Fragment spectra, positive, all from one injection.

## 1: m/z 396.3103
[55.055,2] [57.034,1]
[57.071,1] [59.050,3]
[60.082,14](C3H10N+) [67.055,2]
[69.071,6](C5H9+) [81.070,4](C6H9+)
[83.086,4](C6H11+) [85.029,100](C4H5O2+)
[86.032,1] [92.023,4]
[95.086,4](C7H11+) [109.101,2]
[119.086,10](C9H11+) [144.102,6](C7H14NO2+)
[378.264,2] [396.310,69](C23H42NO4+ (precursor))
Annotation: Ion formula C23H42NO4+; adduct and structure open. Class: Fatty Acyls. (p = 1.00). RT = 2.6 min

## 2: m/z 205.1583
[83.086,1] [107.049,53](C7H7O+ (C7H14 lost))
[121.065,10](C8H9O+ (C6H12 lost)) [135.080,100](C9H11O+ (C5H10 lost))
[136.084,3] [149.023,5]
[149.096,17](C10H13O+ (C4H8 lost)) [163.111,22](C11H15O+ (C3H6 lost))
[164.115,1] [205.158,6](C14H21O+ (precursor))
Annotation: Ion formula C14H21O+; adduct and structure open. (p = 1.00). RT = 2.6 min

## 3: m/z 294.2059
[57.071,17](C4H9+) [58.066,2]
[67.055,3] [69.071,1]
[81.070,3] [95.086,3]
[107.086,2] [109.101,3]
[161.096,42](C11H13O+) [165.054,17](C9H9O3+)
[175.111,10](C12H15O+) [179.106,13](C11H15O2+)
[203.106,35] [221.117,100](C13H17O3+ (C4H11N lost))
[222.120,4] [277.181,6](C17H25O3+ (NH3 lost))
[277.213,5] [294.207,3](C17H28NO3+ (precursor))
Annotation: Ion formula C17H28NO3+; adduct and structure open. Class: Benzene and substituted derivatives. (p = 1.00). RT = 2.6 min

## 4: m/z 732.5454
[57.071,12](C4H9+) [59.050,100](C3H7O+)
[73.029,4] [87.045,5](C4H7O2+)
[87.081,4](C5H11O+) [89.060,21](C4H9O2+)
[101.060,4](C5H9O2+) [101.096,6](C6H13O+)
[103.076,14](C5H11O2+) [115.112,13](C7H15O+)
[117.091,4](C6H13O2+) [133.086,8](C6H13O3+)
[145.122,3] [147.101,6](C7H15O3+)
[159.138,10](C9H19O2+) [173.153,17](C10H21O2+)
[217.179,4] [732.545,18](C36H78NO13+ (precursor))
Annotation: Ion C36H78NO13+, likely [M+NH4]+ of C36H74O13; structure open. Class: Organooxygen compounds. (p = 0.92). RT = 2.6 min

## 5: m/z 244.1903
[57.071,17](C4H9+) [58.066,13](C3H8N+)
[68.050,2] [71.086,23](C5H11+)
[86.061,22](C4H8NO+) [92.020,3]
[96.045,4] [114.055,1]
[123.117,1] [132.065,100](C5H10NO3+)
[133.069,2] [161.096,1]
[203.105,2] [226.180,1]
[244.189,26](C13H26NO3+ (precursor))
Annotation: Ion C13H26NO3+, likely [M+H]+ of C13H25NO3; structure open. (p = 0.98). RT = 2.6 min

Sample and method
Sample origin: Homo sapiens
Instrument: Q-Exactive MS
Study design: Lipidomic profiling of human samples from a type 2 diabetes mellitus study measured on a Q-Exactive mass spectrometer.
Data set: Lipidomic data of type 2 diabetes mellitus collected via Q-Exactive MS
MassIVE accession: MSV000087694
